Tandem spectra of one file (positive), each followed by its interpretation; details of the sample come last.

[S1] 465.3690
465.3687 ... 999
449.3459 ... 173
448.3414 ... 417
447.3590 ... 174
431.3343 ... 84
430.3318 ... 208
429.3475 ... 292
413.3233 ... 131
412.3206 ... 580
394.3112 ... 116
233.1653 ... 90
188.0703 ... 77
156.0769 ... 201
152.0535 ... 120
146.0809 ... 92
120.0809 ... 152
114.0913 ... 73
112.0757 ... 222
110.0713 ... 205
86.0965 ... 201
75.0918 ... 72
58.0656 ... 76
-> Ion formula C27H49N2O4+; adduct and structure open. tR 3.0 min.
Fragment ions: 58.0656 C3H8N+; 75.0918 C3H11N2+; 86.0965 C5H12N+; 112.0757 C6H10NO+; 114.0913 C6H12NO+; 120.0809 C8H10N+; 146.0809 C6H12NO3+; 188.0703 C11H10NO2+; 233.1653 C14H21N2O+; 394.3112 C27H40NO+ (loss of H9NO3); 412.3206 C27H42NO2+ (loss of 2 H2O + NH3); 429.3475 C27H45N2O2+ (loss of 2 H2O); 430.3318 C27H44NO3+ (loss of H2O + NH3); 447.3590 C27H47N2O3+ (loss of H2O); 448.3414 C27H46NO4+ (loss of NH3); 465.3687 C27H49N2O4+ (precursor)

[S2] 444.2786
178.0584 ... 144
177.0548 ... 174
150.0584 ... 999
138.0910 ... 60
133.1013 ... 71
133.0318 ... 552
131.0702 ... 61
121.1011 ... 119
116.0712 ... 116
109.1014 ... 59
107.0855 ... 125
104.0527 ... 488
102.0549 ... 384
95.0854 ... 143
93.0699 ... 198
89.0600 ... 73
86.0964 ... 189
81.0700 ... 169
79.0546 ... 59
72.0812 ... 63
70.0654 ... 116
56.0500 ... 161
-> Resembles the [M+H]+ spectrum of FA 18:3 amide of methionine (m/z 410.2723); the precursor differs by +H2O2. Ion C23H42NO5S+, neutral C23H41NO5S. The link is tentative. tR 3.3 min.
Fragment ions: 56.0500 C3H6N+; 72.0812 C4H10N+; 79.0546 C6H7+; 81.0700 C6H9+; 86.0964 C5H12N+; 93.0699 C7H9+; 95.0854 C7H11+; 102.0549 C4H8NO2+; 104.0527 C4H10NS+; 107.0855 C8H11+; 109.1014 C8H13+; 121.1011 C9H13+; 133.0318 C5H9O2S+; 133.1013 C10H13+; 150.0584 C5H12NO2S+

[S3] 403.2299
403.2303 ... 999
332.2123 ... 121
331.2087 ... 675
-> C18H36NaO8+; most likely C18H36O8 as [M+Na]+. No structure assigned. tR 3.3 min.
Chance of each structure for C18H36O8 [M+Na]+: CCC(C)COCCOCCOCCOCCOCCOCCC(=O)O 0.24; CC(O)COC(C)COC(C)COC(C)COC(C)COCCC(=O)O 0.23; CCCCCOCCOCCOCCOCCOCCOCCC(=O)O 0.04; none of these 0.49
Fragment ions: 331.2087 C15H32NaO6+ (loss of C3H4O2); 403.2303 C18H36NaO8+ (precursor)

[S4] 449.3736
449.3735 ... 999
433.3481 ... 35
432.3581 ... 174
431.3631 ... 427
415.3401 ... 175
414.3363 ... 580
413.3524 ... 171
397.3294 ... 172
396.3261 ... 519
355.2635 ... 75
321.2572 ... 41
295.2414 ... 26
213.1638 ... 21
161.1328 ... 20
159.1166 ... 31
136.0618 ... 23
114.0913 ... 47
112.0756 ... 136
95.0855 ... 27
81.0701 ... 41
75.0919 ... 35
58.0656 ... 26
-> C27H49N2O3+; most likely C27H48N2O3 as [M+H]+. No structure assigned. tR 3.9 min.
Chance of each structure for C27H48N2O3 [M+H]+: CC(CCC(=O)NCCCN)C1CCC2C3CCC4CC(O)CCC4(C)C3CC(O)C12C (in silico) 0.05; CC(CCC(=O)NCCCN)C1CCC2C3CC(O)C4CC(O)CCC4(C)C3CCC12C (in silico) 0.05; none of these 0.90
Fragment ions: 58.0656 C3H8N+; 75.0919 C3H11N2+; 81.0701 C6H9+; 95.0855 C7H11+; 112.0756 C6H10NO+; 114.0913 C6H12NO+; 159.1166 C12H15+; 321.2572 C24H33+; 396.3261 C27H42NO+ (loss of 2 H2O + NH3); 413.3524 C27H45N2O+ (loss of 2 H2O); 414.3363 C27H44NO2+ (loss of H2O + NH3); 431.3631 C27H47N2O2+ (loss of H2O); 449.3735 C27H49N2O3+ (precursor)

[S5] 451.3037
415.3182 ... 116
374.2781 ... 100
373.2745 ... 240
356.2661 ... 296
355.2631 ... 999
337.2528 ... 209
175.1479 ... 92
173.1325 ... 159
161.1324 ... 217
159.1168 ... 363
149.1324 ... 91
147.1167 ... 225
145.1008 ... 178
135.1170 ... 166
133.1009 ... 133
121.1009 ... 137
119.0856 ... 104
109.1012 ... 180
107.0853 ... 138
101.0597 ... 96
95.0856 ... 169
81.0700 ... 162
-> C26H43O6+; most likely C26H42O6 as [M+H]+. No structure assigned. tR 4.3 min.
Fragment ions: 81.0700 C6H9+; 95.0856 C7H11+; 101.0597 C5H9O2+; 107.0853 C8H11+; 109.1012 C8H13+; 119.0856 C9H11+; 121.1009 C9H13+; 133.1009 C10H13+; 135.1170 C10H15+; 145.1008 C11H13+; 147.1167 C11H15+; 149.1324 C11H17+; 159.1168 C12H15+; 161.1324 C12H17+; 173.1325 C13H17+; 175.1479 C13H19+; 337.2528 C24H33O+; 355.2631 C24H35O2+ (loss of C2H8O4); 373.2745 C24H37O3+ (loss of C2H6O3)

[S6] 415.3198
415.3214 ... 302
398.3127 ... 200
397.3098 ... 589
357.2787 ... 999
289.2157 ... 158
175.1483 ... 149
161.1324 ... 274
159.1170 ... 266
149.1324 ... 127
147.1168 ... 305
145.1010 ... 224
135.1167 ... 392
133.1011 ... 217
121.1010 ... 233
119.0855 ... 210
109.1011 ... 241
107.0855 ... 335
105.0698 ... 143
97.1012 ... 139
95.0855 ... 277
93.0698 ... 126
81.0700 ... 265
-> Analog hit: Methyl Deoxycholate | COC(=O)CCC(C)C1CCC2C3CCC4CC(O)CCC4(C)C3CC(O)C12C | [M+H-H2O]+ | delta +26.0157 | +C2H2. Ion formula C27H43O3+. Reads as C2H2 more (two carbons and a double bond). Treat the relationship as a lead only. tR 4.6 min.
Fragment ions: 81.0700 C6H9+; 93.0698 C7H9+; 95.0855 C7H11+; 105.0698 C8H9+; 107.0855 C8H11+; 109.1011 C8H13+; 119.0855 C9H11+; 121.1010 C9H13+; 133.1011 C10H13+; 135.1167 C10H15+; 145.1010 C11H13+; 147.1168 C11H15+; 149.1324 C11H17+; 159.1170 C12H15+; 161.1324 C12H17+; 175.1483 C13H19+; 289.2157 C19H29O2+; 357.2787 C24H37O2+ (loss of C3H6O); 397.3098 C27H41O2+ (loss of H2O); 415.3214 C27H43O3+ (precursor)

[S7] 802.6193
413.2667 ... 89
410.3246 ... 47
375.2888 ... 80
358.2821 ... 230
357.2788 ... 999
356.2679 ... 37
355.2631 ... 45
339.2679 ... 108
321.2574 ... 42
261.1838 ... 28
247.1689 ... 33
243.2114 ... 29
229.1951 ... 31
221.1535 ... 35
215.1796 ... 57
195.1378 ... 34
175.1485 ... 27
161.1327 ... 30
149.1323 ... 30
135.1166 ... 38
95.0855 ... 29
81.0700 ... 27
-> Ion formula C48H84NO8+; adduct and structure open. Another ion of the same compound would help confirm this. tR 5.0 min.
Fragment ions: 215.1796 C16H23+; 321.2574 C24H33+; 339.2679 C24H35O+; 355.2631 C24H35O2+; 357.2788 C24H37O2+; 375.2888 C24H39O3+; 410.3246 C24H44NO4+; 413.2667 C26H37O4+

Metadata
Species: Mus musculus
Instrument: Q Exactive
Material: feces
Strain: C57BL/6N
Method: C18 UHPLC, Q Exactive, positive mode
Data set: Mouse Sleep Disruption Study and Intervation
Tags: Sleep Disruption
Repository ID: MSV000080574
